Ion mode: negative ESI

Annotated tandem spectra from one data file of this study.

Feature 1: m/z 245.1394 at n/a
strong (>30%): 59.013 [C2H3O2-] 183.139 [C11H19O2- loss of CH2O3] 185.118 [C10H17O3- loss of C2H4O2]
medium (5-30%): 245.139 [C12H21O5- (precursor)]
ID: Composition C12H21O5-; not identified further. Class: Hydroxy acids and derivatives. Confidence 1.00.

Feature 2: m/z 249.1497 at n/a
strong (>30%): 205.160 [C14H21O- loss of CO2] 249.150 [C15H21O3- (precursor)]
medium (5-30%): 79.957
weak (<5%): 189.129 [C13H17O- loss of C2H4O2]
ID: C15H21O3-; most likely C15H22O3 as [M-H]-. No structure assigned. Confidence 0.97.
Chance of each structure for C15H22O3 [M-H]-: 30% 3,5-Di-Tert-Butyl-4-Hydroxybenzoic Acid, CC(C)(C)c1cc(C(=O)O)cc(C(C)(C)C)c1O; 6% 3,5-ditert-butyl-2-hydroxybenzoic acid, CC(C)(C)c1cc(C(=O)O)c(O)c(C(C)(C)C)c1; 64% none of these

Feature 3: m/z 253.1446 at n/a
strong (>30%): 59.013 [C2H3O2-] 191.144 [C13H19O- loss of CH2O3] 209.154 [C13H21O2- loss of CO2] 235.134 [C14H19O3- loss of H2O] 253.145 [C14H21O4- (precursor)]
medium (5-30%): 81.034 [C5H5O-] 83.050 [C5H7O-] 95.050 [C6H7O-] 97.066 [C6H9O-] 217.123 [C14H17O2- loss of 2 H2O]
ID: C14H21O4-; most likely C14H22O4 as [M-H]-. No structure assigned. Class: Fatty Acyls. Confidence 0.96.

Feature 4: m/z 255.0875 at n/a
strong (>30%): 211.098 [C11H15O4- loss of CO2] 219.845
medium (5-30%): 55.018 [C3H3O-] 59.013 [C2H3O2-] 86.037 109.065 [C7H9O-] 167.108 [C10H15O2- loss of C2O4] 184.875
weak (<5%): 85.029 [C4H5O2-]
ID: Composition C12H15O6-; not identified further. Confidence 0.99.

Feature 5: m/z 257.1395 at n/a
strong (>30%): 195.139 [C12H19O2- loss of CH2O3] 219.846 221.118 [C13H17O3- loss of 2 H2O] 221.842 239.129 [C13H19O4- loss of H2O]
medium (5-30%): 138.965 139.114 184.877 213.150 [C12H21O3- loss of CO2] 257.139 [C13H21O5- (precursor)]
ID: C13H21O5-; most likely C13H22O5 as [M-H]-. No structure assigned. Class: Fatty Acyls. Confidence 1.00.
Chance of each structure for C13H22O5 [M-H]-: 11% O=C(O)CCCCCCCCC(=O)CCC(=O)O (in silico); 4% 7-oxotridecanedioic acid, O=C(O)CCCCCC(=O)CCCCCC(=O)O; 4% 6-oxotridecanedioic acid, O=C(O)CCCCCCC(=O)CCCCC(=O)O; 81% none of these

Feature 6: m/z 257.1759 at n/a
strong (>30%): 59.013 [C2H3O2-]
medium (5-30%): 141.128 [C9H17O-] 221.842
weak (<5%): 219.846
ID: Composition C14H25O4-; not identified further. Confidence 1.00.

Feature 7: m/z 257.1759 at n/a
strong (>30%): 59.013 [C2H3O2-]
medium (5-30%): 195.176 [C13H23O- loss of CH2O3] 239.166 257.175 [C14H25O4- (precursor)]
ID: C14H25O4-; most likely C14H26O4 as [M-H]-. No structure assigned. Class: Fatty Acyls. Confidence 0.99.

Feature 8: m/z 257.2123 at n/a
strong (>30%): 59.014 [C2H3O2-]
weak (<5%): 257.212 [C15H29O3- (precursor)]
ID: C15H29O3-; most likely C15H30O3 as [M-H]-. No structure assigned. Class: Fatty Acyls. Confidence 0.99.

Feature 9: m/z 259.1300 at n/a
strong (>30%): 128.035 [C5H6NO3-] 130.087 [C6H12NO2-]
medium (5-30%): 197.130 [C10H17N2O2- loss of CH2O3] 221.842
weak (<5%): 223.840
ID: Composition C11H19N2O5-; not identified further. Class: Carboxylic acids and derivatives. Confidence 1.00.

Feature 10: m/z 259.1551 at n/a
strong (>30%): 59.013 [C2H3O2-] 197.154 [C12H21O2- loss of CH2O3] 199.134 [C11H19O3- loss of C2H4O2]
medium (5-30%): 68.951 221.843 259.155 [C13H23O5- (precursor)]
ID: Composition C13H23O5-; not identified further. Class: Hydroxy acids and derivatives. Confidence 1.00.

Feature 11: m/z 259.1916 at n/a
strong (>30%): 59.013 [C2H3O2-]
medium (5-30%): 96.960 199.170 [C12H23O2- loss of C2H4O2]
weak (<5%): 141.128 [C9H17O-]
ID: Composition C14H27O4-; not identified further. Confidence 1.00.

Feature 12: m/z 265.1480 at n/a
strong (>30%): 96.960 [HO4S-] 265.148 [C12H25O4S- (precursor)]
medium (5-30%): 79.957
ID: Dodecyl sulfate, CCCCCCCCCCCCOS(=O)(=O)O or a close isomer (C12H26O4S, [M-H]-). Class: Organic sulfuric acids and derivatives. Confidence 0.91.
Chance of each structure for C12H26O4S [M-H]-: 91% Dodecyl sulfate, CCCCCCCCCCCCOS(=O)(=O)O; 9% none of these

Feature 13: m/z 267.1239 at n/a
strong (>30%): 179.144 [C12H19O- loss of C2O4] 223.134 [C13H19O3- loss of CO2]
medium (5-30%): 107.050 [C7H7O-]
ID: C14H19O5-; most likely C14H20O5 as [M-H]-. No structure assigned. Confidence 0.95.
Chance of each structure for C14H20O5 [M-H]-: 43% CCCCCc1oc(CCC(=O)O)c(C(=O)O)c1C; 4% 2-(2-carboxyethyl)-4,5-dipropylfuran-3-carboxylic acid, CCCc1oc(CCC(=O)O)c(C(=O)O)c1CCC; 53% none of these

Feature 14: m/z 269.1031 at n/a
strong (>30%): 149.097 [C10H13O-] 181.123 [C11H17O2- loss of C2O4] 212.855 225.114 [C12H17O4- loss of CO2]
medium (5-30%): 123.144 147.082 [C10H11O-] 150.891 193.087 [C11H13O3- loss of C2H4O3]
weak (<5%): 125.872 165.845
ID: C13H17O6-; most likely C13H18O6 as [M-H]-. No structure assigned. Confidence 0.96.

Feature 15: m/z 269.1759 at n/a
strong (>30%): 68.978 71.050 [C4H7O-] 225.186 [C14H25O2- loss of CO2] 251.165 [C15H23O3- loss of H2O] 269.176 [C15H25O4- (precursor)]
medium (5-30%): 57.034 [C3H5O-] 59.013 [C2H3O2-] 83.050 [C5H7O-] 143.071 [C7H11O3-] 155.071 [C8H11O3-]
ID: C15H25O4-; most likely C15H26O4 as [M-H]-. No structure assigned. Confidence 0.94.

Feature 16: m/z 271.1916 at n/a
strong (>30%): 59.013 [C2H3O2-]
medium (5-30%): 83.050 [C5H7O-] 271.190 [C15H27O4- (precursor)]
weak (<5%): 69.907
ID: C15H27O4-; most likely C15H28O4 as [M-H]-. No structure assigned. Confidence 0.99.

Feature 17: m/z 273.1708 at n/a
strong (>30%): 59.013 [C2H3O2-] 211.170 [C13H23O2- loss of CH2O3] 213.150 [C12H21O3- loss of C2H4O2]
medium (5-30%): 273.170 [C14H25O5- (precursor)]
ID: Composition C14H25O5-; not identified further. Confidence 1.00.

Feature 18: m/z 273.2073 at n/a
strong (>30%): 59.013 [C2H3O2-]
medium (5-30%): 213.186 [C13H25O2- loss of C2H4O2]
weak (<5%): 155.144 [C10H19O-]
ID: C15H29O4-; most likely C15H30O4 as [M-H]-. No structure assigned. Confidence 0.99.

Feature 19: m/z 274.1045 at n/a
strong (>30%): 127.051 [C5H7N2O2-] 128.035 [C5H6NO3-] 145.062 [C5H9N2O3-]
medium (5-30%): 74.024 [C2H4NO2-] 78.959 82.030 [C4H4NO-] 84.045 [C4H6NO-] 109.041 [C5H5N2O-] 194.093 [C9H12N3O2- loss of CH4O4] 238.083 [C10H12N3O4- loss of 2 H2O]
ID: Composition C10H16N3O6-; not identified further. Class: Carboxylic acids and derivatives. Confidence 1.00.

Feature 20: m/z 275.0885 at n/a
strong (>30%): 102.056 [C4H8NO2-] 128.036 [C5H6NO3-] 146.046 [C5H8NO4-]
medium (5-30%): 114.951
weak (<5%): 193.893
ID: Composition C10H15N2O7-; not identified further. Class: Carboxylic acids and derivatives. Confidence 1.00.

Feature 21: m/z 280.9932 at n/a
strong (>30%): 78.919 [Br-] 193.961 [C8H5BrN- loss of C3H5NO2]
medium (5-30%): 219.977 [C10H7BrN- loss of CH3NO2]
weak (<5%): 280.993 [C11H10BrN2O2- (precursor)]
ID: C11H10BrN2O2-; most likely C11H11BrN2O2 as [M-H]-. No structure assigned. Class: Indoles and derivatives. Confidence 1.00.
Chance of each structure for C11H11BrN2O2 [M-H]-: 18% 5-Bromo-tryptophan, NC(Cc1c[nH]c2ccc(Br)cc12)C(=O)O; 18% 2-amino-3-(6-bromo-1H-indol-3-yl)propanoic acid, NC(Cc1c[nH]c2cc(Br)ccc12)C(=O)O; 64% none of these

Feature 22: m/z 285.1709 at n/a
strong (>30%): 78.959 223.170 [C14H23O2- loss of CH2O3] 241.181 [C14H25O3- loss of CO2] 249.149 [C15H21O3- loss of 2 H2O] 267.160 [C15H23O4- loss of H2O] 285.171 [C15H25O5- (precursor)]
medium (5-30%): 50.969 167.144 [C11H19O-] 183.236 277.895
ID: C15H25O5-; most likely C15H26O5 as [M-H]-. No structure assigned. Class: Fatty Acyls. Confidence 0.99.
Chance of each structure for C15H26O5 [M-H]-: 44% 4-oxopentadecanedioic acid, O=C(O)CCCCCCCCCCC(=O)CCC(=O)O; 3% 6-oxopentadecanedioic acid, O=C(O)CCCCCCCCC(=O)CCCCC(=O)O; 3% 7-oxopentadecanedioic acid, O=C(O)CCCCCCCC(=O)CCCCCC(=O)O; 50% none of these

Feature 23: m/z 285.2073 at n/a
strong (>30%): 59.014 [C2H3O2-]
medium (5-30%): 57.034 [C3H5O-] 285.207 [C16H29O4- (precursor)]
weak (<5%): 85.065 [C5H9O-]
ID: C16H29O4-; most likely C16H30O4 as [M-H]-. No structure assigned. Confidence 0.80.

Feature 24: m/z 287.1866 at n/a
strong (>30%): 59.013 [C2H3O2-] 225.186 [C14H25O2- loss of CH2O3] 227.165 [C13H23O3- loss of C2H4O2]
medium (5-30%): 287.188 [C15H27O5- (precursor)]
ID: Composition C15H27O5-; not identified further. Confidence 1.00.

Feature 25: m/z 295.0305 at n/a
strong (>30%): 114.951 221.030 [C7H9O8- loss of C2H2O3] 239.041 [C7H11O9- loss of C2O2] 249.025 [C8H9O9- loss of CH2O2] 251.040 [C8H11O9- loss of CO2] 267.035 [C8H11O10- loss of CO]
weak (<5%): 225.023
ID: Precursor ion composition C9H11O11-; no structure assigned.

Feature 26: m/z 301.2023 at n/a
strong (>30%): 59.013 [C2H3O2-] 239.201 [C15H27O2- loss of CH2O3] 241.181 [C14H25O3- loss of C2H4O2]
medium (5-30%): 78.959 301.203 [C16H29O5- (precursor)]
ID: Composition C16H29O5-; not identified further. Class: Fatty Acyls. Confidence 1.00.

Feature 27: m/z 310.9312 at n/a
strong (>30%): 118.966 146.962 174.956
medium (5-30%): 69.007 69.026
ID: Unassigned.

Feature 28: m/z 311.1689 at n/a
strong (>30%): 183.012 [C8H7O3S-] 311.169 [C17H27O3S- (precursor)]
medium (5-30%): 79.957 119.050 [C8H7O-] 184.019
weak (<5%): 197.028 [C9H9O3S-]
ID: C17H27O3S-; most likely C17H28O3S as [M-H]-. No structure assigned. Class: Benzene and substituted derivatives. Confidence 0.99.
Chance of each structure for C17H28O3S [M-H]-: 13% 4-undecan-3-ylbenzenesulfonic acid, CCCCCCCCC(CC)c1ccc(S(=O)(=O)O)cc1; 11% 4-undecan-6-ylbenzenesulfonic acid, CCCCCC(CCCCC)c1ccc(S(=O)(=O)O)cc1; 7% C11-LAS, CCCCCCC(CCCC)c1ccc(S(=O)(=O)O)cc1; 7% 4-undecan-2-ylbenzenesulfonic acid, CCCCCCCCCC(C)c1ccc(S(=O)(=O)O)cc1; 62% none of these

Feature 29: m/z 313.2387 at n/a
strong (>30%): 59.014 [C2H3O2-]
medium (5-30%): 185.007 251.240
ID: C18H33O4-; most likely C18H34O4 as [M-H]-. No structure assigned. Confidence 0.99.
Chance of each structure for C18H34O4 [M-H]-: 10% Penicitide A, CC(O)CCC(C)CC(C)CCCCC1CC(O)CC(=O)O1; 90% none of these

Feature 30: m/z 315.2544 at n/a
strong (>30%): 59.014 [C2H3O2-] 315.255 [C18H35O4- (precursor)]
medium (5-30%): 297.245 313.240
weak (<5%): 141.129 [C9H17O-] 171.103 [C9H15O3-]
ID: C18H35O4-; most likely C18H36O4 as [M-H]-. No structure assigned. Class: Fatty Acyls. Confidence 0.99.
Chance of each structure for C18H36O4 [M-H]-: 30% 9,10-Dihydroxystearic acid, CCCCCCCCC(O)C(O)CCCCCCCC(=O)O; 23% 3,10-dihydroxyoctadecanoic acid, CCCCCCCCC(O)CCCCCCC(O)CC(=O)O; 5% 8,10-dihydroxyoctadecanoic acid, CCCCCCCCC(O)CC(O)CCCCCCC(=O)O; 4% 3,18-dihydroxyoctadecanoate, O=C(O)CC(O)CCCCCCCCCCCCCCCO; 4% CCCCC(O)CCCCCCCCCCC(O)CC(=O)O (in silico); 34% none of these

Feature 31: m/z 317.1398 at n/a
strong (>30%): 229.160 [C16H21O- loss of C2O4]
medium (5-30%): 213.129 [C15H17O-]
ID: C18H21O5-; most likely C18H22O5 as [M-H]-. No structure assigned. Confidence 1.00.

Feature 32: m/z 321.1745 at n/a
strong (>30%): 80.965 [HO3S-]
ID: C15H29O5S-; most likely C15H30O5S as [M-H]-. No structure assigned. Class: Fatty Acyls. Confidence 1.00.
Chance of each structure for C15H30O5S [M-H]-: 48% 3-dodecoxy-3-oxopropane-1-sulfonic acid, CCCCCCCCCCCCOC(=O)CCS(=O)(=O)O; 52% none of these

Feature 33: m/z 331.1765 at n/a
strong (>30%): 75.008 [C2H3O3-] 85.029 [C4H5O2-] 331.177 [C16H27O7- (precursor)]
medium (5-30%): 57.034 [C3H5O-] 59.013 [C2H3O2-] 71.013 [C3H3O2-] 72.993 [C2HO3-] 95.014 [C5H3O2-] 113.024 [C5H5O3-]
weak (<5%): 99.009 [C4H3O3-]
ID: C16H27O7-; most likely C16H28O7 as [M-H]-. No structure assigned. Confidence 0.98.
Chance of each structure for C16H28O7 [M-H]-: 35% CC1CCC(C(C)C)C(OC2OC(C(=O)O)C(O)C(O)C2O)C1; 65% none of these

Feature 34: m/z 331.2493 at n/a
strong (>30%): 59.013 [C2H3O2-]
medium (5-30%): 213.186 [C13H25O2-] 271.228 [C16H31O3- loss of C2H4O2] 331.250 [C18H35O5- (precursor)]
weak (<5%): 155.144 [C10H19O-] 183.176 [C12H23O-]
ID: C18H35O5-; most likely C18H36O5 as [M-H]-. No structure assigned. Class: Fatty Acyls. Confidence 0.98.
Chance of each structure for C18H36O5 [M-H]-: 13% CCCCCCCCCC(O)CCC(O)CCC(O)CC(=O)O (in silico); 87% none of these

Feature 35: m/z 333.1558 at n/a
strong (>30%): 68.990 125.097 [C8H13O-] 187.098 [C9H15O4-]
medium (5-30%): 69.880 97.066 [C6H9O-] 101.024 [C4H5O3-] 163.061 [C6H11O5-] 333.156 [C15H25O8- (precursor)]
ID: C15H25O8-; most likely C15H26O8 as [M-H]-. No structure assigned. Confidence 0.96.
Chance of each structure for C15H26O8 [M-H]-: 18% O=C(O)CCCCCCCC(=O)OCC(O)C1OCC(O)C1O (in silico); 3% O=C(O)CCCCCCCC(=O)OC(CO)C1OCC(O)C1O (in silico); 79% none of these

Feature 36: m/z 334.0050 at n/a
strong (>30%): 69.102 98.956 142.947 213.999 [C7H4NO7-] 232.009 [C7H6NO8-] 260.004 [C8H6NO9- loss of C2H2O3] 278.015 [C8H8NO10- loss of C2O2] 288.000 [C9H6NO10- loss of CH2O2] 306.010 [C9H8NO11- loss of CO]
medium (5-30%): 216.014 [C7H6NO7-]
ID: Formula only (level 4): ion C10H8NO12-; adduct uncertain.

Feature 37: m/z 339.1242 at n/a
strong (>30%): 65.003 [C4HO-] 107.014 132.058 [C9H8O-•] 151.004 183.012 187.113 [C13H15O-]
medium (5-30%): 63.024 [C5H3-] 83.014 [C4H3O2-] 119.050 [C8H7O-] 339.127 [C20H19O5- (precursor)]
ID: Composition C20H19O5-; not identified further. Class: Flavonoids. Confidence 0.98.

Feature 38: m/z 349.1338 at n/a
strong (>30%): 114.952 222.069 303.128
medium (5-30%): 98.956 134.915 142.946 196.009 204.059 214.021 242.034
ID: Unassigned.
